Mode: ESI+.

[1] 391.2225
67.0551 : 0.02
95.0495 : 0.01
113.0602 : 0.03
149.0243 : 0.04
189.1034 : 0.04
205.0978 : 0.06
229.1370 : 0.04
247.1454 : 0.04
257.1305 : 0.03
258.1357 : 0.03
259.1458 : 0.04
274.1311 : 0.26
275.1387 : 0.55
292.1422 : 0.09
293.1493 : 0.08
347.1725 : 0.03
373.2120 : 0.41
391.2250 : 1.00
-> Ion formula C21H31N2O5+; adduct and structure open. Estimated probability 0.99. Energy setting: 27.5.
Peak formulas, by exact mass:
m/z 113.0602 C6H9O2+
m/z 149.0243 C8H5O3+
m/z 205.0978 C11H13N2O2+
m/z 274.1311 C15H18N2O3+•
m/z 275.1387 C15H19N2O3+
m/z 292.1422 C15H20N2O4+•
m/z 293.1493 C15H21N2O4+ (C6H10O lost)
m/z 373.2120 C21H29N2O4+ (H2O lost)
m/z 391.2250 C21H31N2O5+ precursor

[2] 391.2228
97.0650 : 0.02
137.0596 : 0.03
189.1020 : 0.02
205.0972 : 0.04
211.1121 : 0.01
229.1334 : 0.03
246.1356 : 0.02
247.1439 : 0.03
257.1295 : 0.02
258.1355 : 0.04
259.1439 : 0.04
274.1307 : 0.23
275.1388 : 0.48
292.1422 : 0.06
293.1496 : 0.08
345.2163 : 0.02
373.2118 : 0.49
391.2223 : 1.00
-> Ion formula C21H31N2O5+; adduct and structure open. Estimated probability 0.99. Energy setting: 27.5.
Peak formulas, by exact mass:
m/z 97.0650 C6H9O+
m/z 137.0596 C8H9O2+
m/z 189.1020 C11H13N2O+
m/z 205.0972 C11H13N2O2+
m/z 229.1334 C14H17N2O+
m/z 247.1439 C14H19N2O2+
m/z 257.1295 C15H17N2O2+
m/z 259.1439 C15H19N2O2+
m/z 274.1307 C15H18N2O3+•
m/z 275.1388 C15H19N2O3+
m/z 292.1422 C15H20N2O4+•
m/z 293.1496 C15H21N2O4+ (C6H10O lost)
m/z 373.2118 C21H29N2O4+ (H2O lost)
m/z 391.2223 C21H31N2O5+ precursor

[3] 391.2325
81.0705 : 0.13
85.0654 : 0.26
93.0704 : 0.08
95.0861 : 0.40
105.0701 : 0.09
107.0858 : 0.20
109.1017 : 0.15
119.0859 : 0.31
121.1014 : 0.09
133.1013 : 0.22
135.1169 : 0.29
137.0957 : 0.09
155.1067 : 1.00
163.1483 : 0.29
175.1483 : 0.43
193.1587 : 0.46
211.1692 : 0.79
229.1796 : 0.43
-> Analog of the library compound (CC(O)CCC1C(COC2OC(CO)C(O)C(O)C2O)CC(O)CC1(C)C); mass difference -2.0157, -H2. Ion C19H35O8+, neutral C19H34O8. The scaffold is a hypothesis. Energy setting: 27.5.
Peak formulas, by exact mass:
m/z 81.0705 C6H9+
m/z 85.0654 C5H9O+
m/z 93.0704 C7H9+
m/z 95.0861 C7H11+
m/z 105.0701 C8H9+
m/z 107.0858 C8H11+
m/z 109.1017 C8H13+
m/z 119.0859 C9H11+
m/z 121.1014 C9H13+
m/z 133.1013 C10H13+
m/z 135.1169 C10H15+
m/z 137.0957 C9H13O+
m/z 155.1067 C9H15O2+
m/z 163.1483 C12H19+
m/z 175.1483 C13H19+
m/z 193.1587 C13H21O+
m/z 211.1692 C13H23O2+
m/z 229.1796 C13H25O3+

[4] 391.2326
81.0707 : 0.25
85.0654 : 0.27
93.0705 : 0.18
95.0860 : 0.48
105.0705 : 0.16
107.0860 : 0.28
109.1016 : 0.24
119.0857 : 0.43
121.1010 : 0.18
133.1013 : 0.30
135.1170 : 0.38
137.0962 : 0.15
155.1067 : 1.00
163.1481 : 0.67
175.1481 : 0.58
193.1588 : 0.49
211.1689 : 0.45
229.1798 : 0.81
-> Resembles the [M+H]+ spectrum of Megastigm-5-en-4-one 9-glucoside (CC1=C(CCC(C)OC2OC(CO)C(O)C(O)C2O)C(C)(C)CCC1=O, m/z 373.2221); the precursor differs by +H2O. Ion formula C19H35O8+. The link is tentative. Energy setting: 27.5.
Peak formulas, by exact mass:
m/z 81.0707 C6H9+
m/z 85.0654 C5H9O+
m/z 93.0705 C7H9+
m/z 95.0860 C7H11+
m/z 105.0705 C8H9+
m/z 107.0860 C8H11+
m/z 109.1016 C8H13+
m/z 119.0857 C9H11+
m/z 121.1010 C9H13+
m/z 133.1013 C10H13+
m/z 135.1170 C10H15+
m/z 137.0962 C9H13O+
m/z 155.1067 C9H15O2+
m/z 175.1481 C13H19+
m/z 193.1588 C13H21O+
m/z 211.1689 C13H23O2+
m/z 229.1798 C13H25O3+

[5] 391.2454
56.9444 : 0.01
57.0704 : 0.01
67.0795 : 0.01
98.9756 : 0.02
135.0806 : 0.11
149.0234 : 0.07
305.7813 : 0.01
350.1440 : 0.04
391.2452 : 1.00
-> No confident match or formula. Energy setting: 27.5.

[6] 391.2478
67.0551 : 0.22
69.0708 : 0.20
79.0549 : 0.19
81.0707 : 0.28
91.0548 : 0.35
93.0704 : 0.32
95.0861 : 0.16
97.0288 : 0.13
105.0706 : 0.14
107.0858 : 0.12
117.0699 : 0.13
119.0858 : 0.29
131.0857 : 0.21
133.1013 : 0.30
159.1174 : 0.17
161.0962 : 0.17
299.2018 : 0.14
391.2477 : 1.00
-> Ion formula C23H35O5+; adduct and structure open. Estimated probability 1.00. Energy setting: 27.5.
Peak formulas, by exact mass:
m/z 67.0551 C5H7+
m/z 69.0708 C5H9+
m/z 79.0549 C6H7+
m/z 81.0707 C6H9+
m/z 91.0548 C7H7+
m/z 93.0704 C7H9+
m/z 95.0861 C7H11+
m/z 97.0288 C5H5O2+
m/z 105.0706 C8H9+
m/z 107.0858 C8H11+
m/z 117.0699 C9H9+
m/z 119.0858 C9H11+
m/z 131.0857 C10H11+
m/z 133.1013 C10H13+
m/z 159.1174 C12H15+
m/z 161.0962 C11H13O+
m/z 391.2477 C23H35O5+ precursor

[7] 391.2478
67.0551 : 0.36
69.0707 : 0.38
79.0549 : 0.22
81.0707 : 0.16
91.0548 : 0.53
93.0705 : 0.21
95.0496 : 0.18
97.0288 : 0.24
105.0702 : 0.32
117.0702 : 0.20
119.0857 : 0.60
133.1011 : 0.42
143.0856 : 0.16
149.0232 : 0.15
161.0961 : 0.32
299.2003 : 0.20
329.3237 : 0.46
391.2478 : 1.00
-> Ion formula C23H35O5+; adduct and structure open. Estimated probability 1.00. Energy setting: 27.5.
Peak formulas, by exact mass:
m/z 67.0551 C5H7+
m/z 69.0707 C5H9+
m/z 79.0549 C6H7+
m/z 81.0707 C6H9+
m/z 91.0548 C7H7+
m/z 93.0705 C7H9+
m/z 95.0496 C6H7O+
m/z 97.0288 C5H5O2+
m/z 105.0702 C8H9+
m/z 117.0702 C9H9+
m/z 119.0857 C9H11+
m/z 133.1011 C10H13+
m/z 143.0856 C11H11+
m/z 149.0232 C8H5O3+
m/z 161.0961 C11H13O+
m/z 299.2003 C20H27O2+ (C3H8O3 lost)
m/z 391.2478 C23H35O5+ precursor

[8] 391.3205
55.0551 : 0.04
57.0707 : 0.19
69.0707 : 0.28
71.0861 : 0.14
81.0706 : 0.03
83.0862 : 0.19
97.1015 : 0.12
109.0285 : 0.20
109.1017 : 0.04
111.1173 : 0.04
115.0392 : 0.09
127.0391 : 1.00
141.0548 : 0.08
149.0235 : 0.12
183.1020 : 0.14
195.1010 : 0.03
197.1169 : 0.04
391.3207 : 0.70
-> Ion formula C25H43O3+; adduct and structure open. Estimated probability 0.92. Energy setting: 27.5.
Peak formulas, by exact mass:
m/z 55.0551 C4H7+
m/z 57.0707 C4H9+
m/z 69.0707 C5H9+
m/z 71.0861 C5H11+
m/z 83.0862 C6H11+
m/z 97.1015 C7H13+
m/z 109.0285 C6H5O2+
m/z 109.1017 C8H13+
m/z 115.0392 C5H7O3+
m/z 127.0391 C6H7O3+
m/z 141.0548 C7H9O3+
m/z 183.1020 C10H15O3+
m/z 197.1169 C11H17O3+
m/z 391.3207 C25H43O3+ precursor

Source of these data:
Source given for the study: Taxus wallichiana var. chinensis
Acquired on: Q Exactive
Project: Reference metabolome of Taxus wallichiana var. chinensis, several tissues, redundant spectra removed
